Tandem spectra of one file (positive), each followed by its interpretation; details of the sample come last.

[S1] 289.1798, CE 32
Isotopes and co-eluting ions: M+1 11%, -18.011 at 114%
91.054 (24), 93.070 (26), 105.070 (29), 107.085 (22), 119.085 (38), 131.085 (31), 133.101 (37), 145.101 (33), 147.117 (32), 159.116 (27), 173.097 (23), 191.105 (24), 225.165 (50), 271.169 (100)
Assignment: Composition C18H25O3+; not identified further. Elutes at 11.4 min.
Assigned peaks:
- 271.169 C18H23O2+ loss of H2O
- 159.116 C12H15+ loss of C6H10O3
- 147.117 C11H15+ loss of C7H10O3
- 145.101 C11H13+ loss of C7H12O3
- 133.101 C10H13+ loss of C8H12O3
- 131.085 C10H11+ loss of C8H14O3
- 119.085 C9H11+ loss of C9H14O3
- 107.085 C8H11+ loss of C10H14O3
- 105.070 C8H9+ loss of C10H16O3
- 93.070 C7H9+ loss of C11H16O3
- 91.054 C7H7+ loss of C11H18O3

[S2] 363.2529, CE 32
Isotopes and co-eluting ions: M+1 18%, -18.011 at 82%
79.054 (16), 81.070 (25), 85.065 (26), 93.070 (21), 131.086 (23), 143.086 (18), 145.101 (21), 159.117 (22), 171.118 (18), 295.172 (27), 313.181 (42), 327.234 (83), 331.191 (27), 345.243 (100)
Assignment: Composition C22H35O4+; not identified further. Elutes at 11.4 min.
Assigned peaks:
- 345.243 C22H33O3+ loss of H2O
- 159.117 C12H15+
- 145.101 C11H13+
- 143.086 C11H11+
- 131.086 C10H11+
- 93.070 C7H9+
- 85.065 C5H9O+
- 81.070 C6H9+
- 79.054 C6H7+

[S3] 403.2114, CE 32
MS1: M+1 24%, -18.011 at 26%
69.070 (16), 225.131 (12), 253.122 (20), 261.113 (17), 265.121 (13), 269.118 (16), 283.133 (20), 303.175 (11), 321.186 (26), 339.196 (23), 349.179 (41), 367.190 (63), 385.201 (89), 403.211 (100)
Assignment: Composition C23H31O6+; not identified further. Elutes at 11.4 min.
Assigned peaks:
- 403.211 precursor
- 385.201 C23H29O5+ loss of H2O
- 367.190 C23H27O4+ loss of 2 H2O
- 349.179 C23H25O3+ loss of 3 H2O
- 339.196 C22H27O3+ loss of CH2O2 + H2O
- 321.186 C22H25O2+ loss of CH6O4
- 303.175 C22H23O+ loss of CH8O5
- 283.133 C18H19O3+ loss of C5H12O3
- 269.118 C17H17O3+ loss of C6H14O3
- 261.113 C15H17O4+ loss of C8H14O2
- 253.122 C17H17O2+ loss of C6H14O4
- 69.070 C5H9+

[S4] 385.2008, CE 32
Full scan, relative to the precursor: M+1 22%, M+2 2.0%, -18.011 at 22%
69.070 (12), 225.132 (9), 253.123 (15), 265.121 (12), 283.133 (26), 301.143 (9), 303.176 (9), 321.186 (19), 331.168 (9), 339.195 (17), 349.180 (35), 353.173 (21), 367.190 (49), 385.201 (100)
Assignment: Composition C23H29O5+; not identified further. Elutes at 11.5 min.
Assigned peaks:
- 385.201 precursor
- 367.190 C23H27O4+ loss of H2O
- 349.180 C23H25O3+ loss of 2 H2O
- 339.195 C22H27O3+ loss of CH2O2
- 321.186 C22H25O2+ loss of CH2O2 + H2O
- 303.176 C22H23O+ loss of CH6O4
- 301.143 C18H21O4+ loss of C5H8O
- 283.133 C18H19O3+ loss of C5H10O2
- 253.123 C17H17O2+ loss of C6H12O3
- 69.070 C5H9+

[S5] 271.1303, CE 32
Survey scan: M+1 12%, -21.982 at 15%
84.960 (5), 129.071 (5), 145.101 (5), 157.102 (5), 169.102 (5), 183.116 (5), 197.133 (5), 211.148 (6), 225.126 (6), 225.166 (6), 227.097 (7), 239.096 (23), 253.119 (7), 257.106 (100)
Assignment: No confident match or formula. Elutes at 11.5 min.

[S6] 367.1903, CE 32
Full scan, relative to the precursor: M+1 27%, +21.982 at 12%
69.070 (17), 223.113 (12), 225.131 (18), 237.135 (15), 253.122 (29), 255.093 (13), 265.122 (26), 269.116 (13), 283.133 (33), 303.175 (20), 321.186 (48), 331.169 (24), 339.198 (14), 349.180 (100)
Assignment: Unassigned. Elutes at 11.5 min.

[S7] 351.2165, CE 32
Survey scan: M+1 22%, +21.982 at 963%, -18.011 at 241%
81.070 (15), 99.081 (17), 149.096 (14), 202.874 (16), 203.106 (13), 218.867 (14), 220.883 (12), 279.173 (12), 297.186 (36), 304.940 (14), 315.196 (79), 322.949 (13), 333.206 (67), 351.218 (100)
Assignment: Ion C20H31O5+, likely [M+H]+ of C20H30O5; structure open. Elutes at 11.5 min.
Structure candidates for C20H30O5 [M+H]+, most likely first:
- 19-hydroxy-PGB2, CC(O)CCCC(O)C=CC1=C(CC=CCCCC(=O)O)C(=O)CC1, p=0.12
- something else, p=0.88
Assigned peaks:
- 351.218 precursor
- 333.206 C20H29O4+ loss of H2O
- 315.196 C20H27O3+ loss of 2 H2O
- 297.186 C20H25O2+ loss of 3 H2O
- 149.096 C10H13O+
- 99.081 C6H11O+
- 81.070 C6H9+

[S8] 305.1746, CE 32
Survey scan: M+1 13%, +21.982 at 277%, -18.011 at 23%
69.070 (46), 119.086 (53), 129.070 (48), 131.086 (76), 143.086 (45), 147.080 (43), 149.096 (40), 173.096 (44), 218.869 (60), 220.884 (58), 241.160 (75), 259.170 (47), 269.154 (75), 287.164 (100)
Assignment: Unknown. Elutes at 11.5 min.

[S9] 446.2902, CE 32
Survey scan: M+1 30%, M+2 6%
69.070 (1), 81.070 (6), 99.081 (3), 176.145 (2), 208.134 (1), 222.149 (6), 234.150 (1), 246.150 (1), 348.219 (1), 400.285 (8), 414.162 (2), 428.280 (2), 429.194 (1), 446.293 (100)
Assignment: Composition C26H40NO5+; not identified further. Elutes at 11.5 min.
Assigned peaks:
- 446.293 precursor
- 428.280 C26H38NO4+ loss of H2O
- 400.285 C25H38NO3+ loss of CH2O2
- 222.149 C13H20NO2+
- 208.134 C12H18NO2+
- 99.081 C6H11O+
- 81.070 C6H9+
- 69.070 C5H9+

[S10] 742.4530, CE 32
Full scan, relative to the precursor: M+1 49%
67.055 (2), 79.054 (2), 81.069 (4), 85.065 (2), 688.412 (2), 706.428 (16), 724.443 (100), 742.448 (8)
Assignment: No confident match or formula. Elutes at 11.5 min.

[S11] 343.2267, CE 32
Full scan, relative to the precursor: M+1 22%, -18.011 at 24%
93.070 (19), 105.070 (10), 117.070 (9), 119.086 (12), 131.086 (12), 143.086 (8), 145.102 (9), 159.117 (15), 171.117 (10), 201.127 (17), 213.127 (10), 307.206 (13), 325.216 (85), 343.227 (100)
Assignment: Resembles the [M+H-H2O]+ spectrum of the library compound (CC(CCC(=O)O)C1CCC2C3C(=O)CC4CC(=O)CCC4(C)C3CCC12C, m/z 371.2581); the precursor differs by -C2H4. That gives C22H31O3+. The formula is firmer than the structure. Elutes at 11.5 min.
Assigned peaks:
- 343.227 precursor
- 325.216 C22H29O2+ loss of H2O
- 307.206 C22H27O+ loss of 2 H2O
- 213.127 C15H17O+ loss of C7H14O2
- 201.127 C14H17O+ loss of C8H14O2
- 171.117 C13H15+ loss of C9H16O3
- 159.117 C12H15+ loss of C10H16O3
- 145.102 C11H13+ loss of C11H18O3
- 143.086 C11H11+
- 131.086 C10H11+
- 119.086 C9H11+
- 117.070 C9H9+
- 105.070 C8H9+
- 93.070 C7H9+

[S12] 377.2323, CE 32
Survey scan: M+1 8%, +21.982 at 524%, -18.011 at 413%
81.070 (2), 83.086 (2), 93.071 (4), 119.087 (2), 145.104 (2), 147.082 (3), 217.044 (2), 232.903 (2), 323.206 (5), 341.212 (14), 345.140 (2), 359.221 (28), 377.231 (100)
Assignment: Composition C22H33O5+; not identified further. Elutes at 11.5 min.
Assigned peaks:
- 377.231 precursor
- 359.221 C22H31O4+ loss of H2O
- 341.212 C22H29O3+ loss of 2 H2O
- 83.086 C6H11+
- 81.070 C6H9+

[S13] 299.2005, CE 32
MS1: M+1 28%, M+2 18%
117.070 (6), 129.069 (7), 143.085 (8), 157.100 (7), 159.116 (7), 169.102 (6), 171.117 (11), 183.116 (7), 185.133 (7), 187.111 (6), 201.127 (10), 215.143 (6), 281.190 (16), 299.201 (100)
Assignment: Composition C20H27O2+; not identified further. Elutes at 11.5 min.
Structure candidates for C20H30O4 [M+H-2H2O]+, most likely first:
- Prostaglandin J2, CCCCCC(O)C=CC1C(=O)C=CC1CC=CCCCC(=O)O, p=0.12
- something else, p=0.88
Assigned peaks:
- 299.201 precursor
- 281.190 C20H25O+ loss of H2O
- 215.143 C15H19O+ loss of C5H8O
- 201.127 C14H17O+ loss of C6H10O
- 185.133 C14H17+ loss of C6H10O2
- 171.117 C13H15+ loss of C7H12O2
- 169.102 C13H13+ loss of C7H14O2
- 159.116 C12H15+ loss of C8H12O2
- 157.100 C12H13+ loss of C8H14O2
- 143.085 C11H11+ loss of C9H16O2
- 129.069 C10H9+ loss of C10H18O2
- 117.070 C9H9+ loss of C11H18O2

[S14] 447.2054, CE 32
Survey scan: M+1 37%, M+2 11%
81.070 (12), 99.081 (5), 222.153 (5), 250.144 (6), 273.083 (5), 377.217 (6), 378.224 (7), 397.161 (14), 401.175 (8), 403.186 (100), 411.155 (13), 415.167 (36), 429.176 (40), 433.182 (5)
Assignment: Unknown. Elutes at 11.5 min.

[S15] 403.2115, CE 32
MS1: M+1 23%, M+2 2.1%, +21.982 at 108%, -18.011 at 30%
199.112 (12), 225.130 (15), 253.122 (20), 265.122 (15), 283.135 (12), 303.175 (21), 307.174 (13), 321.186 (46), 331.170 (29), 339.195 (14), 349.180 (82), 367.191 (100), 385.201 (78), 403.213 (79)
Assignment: Composition C23H31O6+; not identified further. Elutes at 11.5 min.
Assigned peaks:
- 403.213 precursor
- 385.201 C23H29O5+ loss of H2O
- 367.191 C23H27O4+ loss of 2 H2O
- 349.180 C23H25O3+ loss of 3 H2O
- 339.195 C22H27O3+ loss of CH2O2 + H2O
- 331.170 C23H23O2+ loss of H8O4
- 321.186 C22H25O2+ loss of CH6O4
- 303.175 C22H23O+ loss of CH8O5
- 253.122 C17H17O2+ loss of C6H14O4
- 199.112 C14H15O+

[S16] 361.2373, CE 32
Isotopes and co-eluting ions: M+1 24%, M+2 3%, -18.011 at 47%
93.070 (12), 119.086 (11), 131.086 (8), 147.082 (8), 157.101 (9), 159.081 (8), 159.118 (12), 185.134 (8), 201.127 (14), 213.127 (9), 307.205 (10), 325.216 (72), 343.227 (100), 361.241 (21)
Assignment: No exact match. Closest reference: Prostaglandin A1, CCCCCC(O)C=CC1C=CC(=O)C1CCCCCCC(=O)O ([M+H-H2O]+ 319.2268), shifted by +42.0106 (+C2H2O). Ion formula C22H33O4+. Treat the relationship as a lead only. Elutes at 11.5 min.
Assigned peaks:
- 361.241 precursor
- 343.227 C22H31O3+ loss of H2O
- 325.216 C22H29O2+ loss of 2 H2O
- 213.127 C15H17O+ loss of C7H16O3
- 201.127 C14H17O+ loss of C8H16O3
- 159.118 C12H15+
- 159.081 C11H11O+
- 157.101 C12H13+
- 131.086 C10H11+
- 119.086 C9H11+
- 93.070 C7H9+

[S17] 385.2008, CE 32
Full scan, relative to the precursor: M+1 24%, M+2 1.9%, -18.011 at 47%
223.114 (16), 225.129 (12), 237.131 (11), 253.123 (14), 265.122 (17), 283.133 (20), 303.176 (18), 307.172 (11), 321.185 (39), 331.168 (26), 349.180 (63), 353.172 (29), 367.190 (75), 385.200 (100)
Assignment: Composition C23H29O5+; not identified further. Elutes at 11.5 min.
Assigned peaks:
- 385.200 precursor
- 367.190 C23H27O4+ loss of H2O
- 349.180 C23H25O3+ loss of 2 H2O
- 321.185 C22H25O2+ loss of CH2O2 + H2O
- 283.133 C18H19O3+ loss of C5H10O2
- 265.122 C18H17O2+ loss of C5H12O3
- 253.123 C17H17O2+ loss of C6H12O3

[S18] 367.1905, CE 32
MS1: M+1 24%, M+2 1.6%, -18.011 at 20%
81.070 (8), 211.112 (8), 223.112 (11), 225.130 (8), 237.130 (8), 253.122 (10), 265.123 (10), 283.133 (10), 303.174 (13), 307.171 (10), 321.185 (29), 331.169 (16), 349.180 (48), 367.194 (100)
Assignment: No confident match or formula. Elutes at 11.5 min.

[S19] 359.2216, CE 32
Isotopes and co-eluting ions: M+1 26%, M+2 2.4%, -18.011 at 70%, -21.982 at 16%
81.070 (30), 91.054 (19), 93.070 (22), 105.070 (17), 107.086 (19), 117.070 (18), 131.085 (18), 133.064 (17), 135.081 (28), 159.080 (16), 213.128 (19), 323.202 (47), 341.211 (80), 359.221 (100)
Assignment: Composition C22H31O4+; not identified further. Elutes at 11.5 min.
Assigned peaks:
- 359.221 precursor
- 341.211 C22H29O3+ loss of H2O
- 323.202 C22H27O2+ loss of 2 H2O
- 213.128 C15H17O+ loss of C7H14O3
- 159.080 C11H11O+
- 135.081 C9H11O+
- 133.064 C9H9O+
- 131.085 C10H11+
- 117.070 C9H9+
- 107.086 C8H11+
- 105.070 C8H9+
- 93.070 C7H9+
- 91.054 C7H7+
- 81.070 C6H9+

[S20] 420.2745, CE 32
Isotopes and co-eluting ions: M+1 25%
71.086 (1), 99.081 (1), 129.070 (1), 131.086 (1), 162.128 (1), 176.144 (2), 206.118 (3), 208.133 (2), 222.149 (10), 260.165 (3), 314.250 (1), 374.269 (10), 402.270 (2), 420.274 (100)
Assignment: Ion C24H38NO5+, likely [M+H]+ of C24H37NO5; structure open. Elutes at 11.5 min.
Assigned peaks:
- 420.274 precursor
- 374.269 C23H36NO3+ loss of CH2O2
- 260.165 C16H22NO2+ loss of C8H16O3
- 222.149 C13H20NO2+ loss of C11H18O3
- 208.133 C12H18NO2+
- 206.118 C12H16NO2+
- 176.144 C12H18N+
- 162.128 C11H16N+
- 131.086 C10H11+
- 129.070 C10H9+
- 99.081 C6H11O+
- 71.086 C5H11+

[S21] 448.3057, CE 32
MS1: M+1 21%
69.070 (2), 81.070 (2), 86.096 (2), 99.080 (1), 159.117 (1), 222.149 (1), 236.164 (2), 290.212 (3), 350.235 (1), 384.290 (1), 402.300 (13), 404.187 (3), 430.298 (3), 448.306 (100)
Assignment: Composition C26H42NO5+; not identified further. Elutes at 11.5 min.
Assigned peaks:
- 448.306 precursor
- 402.300 C25H40NO3+ loss of CH2O2
- 384.290 C25H38NO2+ loss of CH2O2 + H2O
- 290.212 C18H28NO2+ loss of C8H14O3
- 236.164 C14H22NO2+
- 222.149 C13H20NO2+
- 159.117 C12H15+
- 99.080 C6H11O+
- 86.096 C5H12N+
- 81.070 C6H9+
- 69.070 C5H9+

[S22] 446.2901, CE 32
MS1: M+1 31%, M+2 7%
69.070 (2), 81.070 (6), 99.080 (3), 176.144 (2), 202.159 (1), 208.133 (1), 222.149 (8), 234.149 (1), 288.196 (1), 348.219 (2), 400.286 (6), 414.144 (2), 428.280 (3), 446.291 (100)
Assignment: Composition C26H40NO5+; not identified further. Elutes at 11.6 min.
Assigned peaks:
- 446.291 precursor
- 428.280 C26H38NO4+ loss of H2O
- 400.286 C25H38NO3+ loss of CH2O2
- 288.196 C18H26NO2+ loss of C8H14O3
- 234.149 C14H20NO2+
- 222.149 C13H20NO2+
- 208.133 C12H18NO2+
- 202.159 C14H20N+
- 176.144 C12H18N+
- 99.080 C6H11O+
- 81.070 C6H9+
- 69.070 C5H9+

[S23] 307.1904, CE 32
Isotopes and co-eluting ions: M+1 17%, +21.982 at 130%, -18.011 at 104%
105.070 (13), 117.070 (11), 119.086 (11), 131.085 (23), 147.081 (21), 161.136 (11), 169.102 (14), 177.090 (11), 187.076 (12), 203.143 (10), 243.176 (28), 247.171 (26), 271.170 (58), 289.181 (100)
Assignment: Composition C18H27O4+; not identified further. Elutes at 11.6 min.
Assigned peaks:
- 289.181 C18H25O3+ loss of H2O
- 271.170 C18H23O2+ loss of 2 H2O
- 203.143 C14H19O+ loss of C4H8O3
- 177.090 C11H13O2+ loss of C7H14O2
- 147.081 C10H11O+ loss of C8H16O3
- 131.085 C10H11+ loss of C8H16O4
- 119.086 C9H11+ loss of C9H16O4
- 117.070 C9H9+ loss of C9H18O4
- 105.070 C8H9+

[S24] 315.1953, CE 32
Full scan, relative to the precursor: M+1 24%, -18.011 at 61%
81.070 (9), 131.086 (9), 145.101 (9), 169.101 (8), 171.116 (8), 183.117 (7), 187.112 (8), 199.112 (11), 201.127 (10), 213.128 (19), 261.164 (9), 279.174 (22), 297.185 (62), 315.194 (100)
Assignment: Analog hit: prostaglandin J2 | CCCCCC(O)C=CC1=C(C=CCCCCC(=O)O)CCC1=O | [M+H-H2O]+ | delta -2.0157 | -H2. That gives C20H27O3+. Treat the relationship as a lead only. Elutes at 11.6 min.
Assigned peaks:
- 315.194 precursor
- 297.185 C20H25O2+ loss of H2O
- 279.174 C20H23O+ loss of 2 H2O
- 213.128 C15H17O+ loss of C5H10O2
- 201.127 C14H17O+ loss of C6H10O2
- 199.112 C14H15O+ loss of C6H12O2
- 187.112 C13H15O+ loss of C7H12O2
- 183.117 C14H15+ loss of C6H12O3
- 171.116 C13H15+ loss of C7H12O3
- 169.101 C13H13+ loss of C7H14O3
- 145.101 C11H13+ loss of C9H14O3
- 131.086 C10H11+ loss of C10H16O3
- 81.070 C6H9+

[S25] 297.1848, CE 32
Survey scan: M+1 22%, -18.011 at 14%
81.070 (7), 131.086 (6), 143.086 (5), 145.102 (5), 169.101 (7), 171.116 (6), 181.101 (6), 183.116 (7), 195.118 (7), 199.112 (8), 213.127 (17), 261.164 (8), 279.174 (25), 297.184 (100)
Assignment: Composition C20H25O2+; not identified further. Elutes at 11.6 min.
Assigned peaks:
- 297.184 precursor
- 279.174 C20H23O+ loss of H2O
- 261.164 C20H21+ loss of 2 H2O
- 213.127 C15H17O+ loss of C5H8O
- 199.112 C14H15O+ loss of C6H10O
- 195.118 C15H15+ loss of C5H10O2
- 183.116 C14H15+ loss of C6H10O2
- 181.101 C14H13+ loss of C6H12O2
- 171.116 C13H15+ loss of C7H10O2
- 169.101 C13H13+ loss of C7H12O2
- 145.102 C11H13+ loss of C9H12O2
- 143.086 C11H11+ loss of C9H14O2
- 131.086 C10H11+ loss of C10H14O2
- 81.070 C6H9+

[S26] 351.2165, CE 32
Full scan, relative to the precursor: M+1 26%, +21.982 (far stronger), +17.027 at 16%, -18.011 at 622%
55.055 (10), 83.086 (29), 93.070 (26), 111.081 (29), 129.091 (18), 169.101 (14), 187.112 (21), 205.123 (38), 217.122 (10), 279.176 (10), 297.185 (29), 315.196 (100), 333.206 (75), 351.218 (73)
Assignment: Composition C20H31O5+; not identified further. Elutes at 11.6 min.
Assigned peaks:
- 351.218 precursor
- 333.206 C20H29O4+ loss of H2O
- 315.196 C20H27O3+ loss of 2 H2O
- 297.185 C20H25O2+ loss of 3 H2O
- 279.176 C20H23O+ loss of H8O4
- 217.122 C14H17O2+ loss of C6H14O3
- 205.123 C13H17O2+ loss of C7H14O3
- 187.112 C13H15O+ loss of C7H16O4
- 169.101 C13H13+ loss of C7H18O5
- 129.091 C7H13O2+
- 111.081 C7H11O+
- 93.070 C7H9+
- 83.086 C6H11+
- 55.055 C4H7+

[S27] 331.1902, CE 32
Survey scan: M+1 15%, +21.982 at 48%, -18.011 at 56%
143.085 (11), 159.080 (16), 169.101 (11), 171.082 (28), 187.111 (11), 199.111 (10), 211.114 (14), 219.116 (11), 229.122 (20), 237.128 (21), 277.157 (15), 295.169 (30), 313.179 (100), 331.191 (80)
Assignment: Composition C20H27O4+; not identified further. Elutes at 11.6 min.
Assigned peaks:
- 331.191 precursor
- 313.179 C20H25O3+ loss of H2O
- 295.169 C20H23O2+ loss of 2 H2O
- 237.128 C17H17O+ loss of C3H10O3
- 229.122 C15H17O2+ loss of C5H10O2
- 219.116 C17H15+ loss of C3H12O4
- 199.111 C14H15O+ loss of C6H12O3
- 187.111 C13H15O+ loss of C7H12O3
- 169.101 C13H13+ loss of C7H14O4
- 159.080 C11H11O+ loss of C9H16O3
- 143.085 C11H11+ loss of C9H16O4

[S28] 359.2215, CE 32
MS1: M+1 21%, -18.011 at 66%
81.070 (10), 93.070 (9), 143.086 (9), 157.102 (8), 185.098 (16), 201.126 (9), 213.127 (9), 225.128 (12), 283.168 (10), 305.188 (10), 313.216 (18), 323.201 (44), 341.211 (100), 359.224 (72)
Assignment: Composition C22H31O4+; not identified further. Elutes at 11.6 min.
Assigned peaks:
- 359.224 precursor
- 341.211 C22H29O3+ loss of H2O
- 323.201 C22H27O2+ loss of 2 H2O
- 313.216 C21H29O2+ loss of CH2O2
- 225.128 C16H17O+ loss of C6H14O3
- 213.127 C15H17O+ loss of C7H14O3
- 157.102 C12H13+
- 143.086 C11H11+
- 93.070 C7H9+
- 81.070 C6H9+

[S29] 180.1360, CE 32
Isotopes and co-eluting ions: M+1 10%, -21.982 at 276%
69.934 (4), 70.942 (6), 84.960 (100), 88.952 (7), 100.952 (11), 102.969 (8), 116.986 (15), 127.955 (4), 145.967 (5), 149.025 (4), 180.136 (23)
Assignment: No annotation. Elutes at 11.6 min.

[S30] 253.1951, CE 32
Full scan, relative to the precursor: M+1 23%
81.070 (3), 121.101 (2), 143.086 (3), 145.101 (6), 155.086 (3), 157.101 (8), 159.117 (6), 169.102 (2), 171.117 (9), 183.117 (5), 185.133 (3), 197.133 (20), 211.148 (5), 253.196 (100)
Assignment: Composition C19H25+; not identified further. Elutes at 11.6 min.
Assigned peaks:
- 253.196 precursor
- 211.148 C16H19+ loss of C3H6
- 197.133 C15H17+ loss of C4H8
- 185.133 C14H17+ loss of C5H8
- 183.117 C14H15+ loss of C5H10
- 171.117 C13H15+ loss of C6H10
- 169.102 C13H13+ loss of C6H12
- 159.117 C12H15+ loss of C7H10
- 157.101 C12H13+ loss of C7H12
- 155.086 C12H11+ loss of C7H14
- 145.101 C11H13+ loss of C8H12
- 143.086 C11H11+ loss of C8H14
- 121.101 C9H13+ loss of C10H12
- 81.070 C6H9+ loss of C13H16

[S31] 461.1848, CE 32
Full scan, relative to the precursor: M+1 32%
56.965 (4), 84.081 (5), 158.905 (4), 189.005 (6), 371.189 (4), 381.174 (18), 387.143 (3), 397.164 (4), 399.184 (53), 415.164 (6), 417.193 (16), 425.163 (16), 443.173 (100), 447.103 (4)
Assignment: Unassigned. Elutes at 11.6 min.

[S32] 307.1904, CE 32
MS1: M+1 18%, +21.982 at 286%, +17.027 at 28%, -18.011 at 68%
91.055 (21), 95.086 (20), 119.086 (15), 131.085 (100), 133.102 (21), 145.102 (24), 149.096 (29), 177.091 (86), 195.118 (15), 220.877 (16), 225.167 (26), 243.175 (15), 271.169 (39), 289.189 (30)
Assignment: Composition C18H27O4+; not identified further. Elutes at 11.6 min.
Assigned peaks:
- 271.169 C18H23O2+ loss of 2 H2O
- 243.175 C17H23O+ loss of CH2O2 + H2O
- 195.118 C15H15+ loss of C3H12O4
- 177.091 C11H13O2+ loss of C7H14O2
- 149.096 C10H13O+ loss of C8H14O3
- 145.102 C11H13+ loss of C7H14O4
- 131.085 C10H11+ loss of C8H16O4
- 119.086 C9H11+ loss of C9H16O4
- 95.086 C7H11+
- 91.055 C7H7+

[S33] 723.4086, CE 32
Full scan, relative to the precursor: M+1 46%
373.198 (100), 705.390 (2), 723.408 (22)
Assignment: Composition C40H60NaO10+; not identified further. Elutes at 11.6 min.
Assigned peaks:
- 723.408 precursor
- 373.198 C20H30NaO5+

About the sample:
Source: Homo sapiens
MS platform: Thermo Q Exactive HF-X Orbitrap
Study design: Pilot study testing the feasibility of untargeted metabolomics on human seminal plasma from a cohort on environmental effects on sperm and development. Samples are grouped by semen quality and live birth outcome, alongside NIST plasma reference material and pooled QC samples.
Birth outcome: Not-live birth
Clinical group: low semen quality
Material: seminal plasma
Sample: seminal quality: LSQ
Study: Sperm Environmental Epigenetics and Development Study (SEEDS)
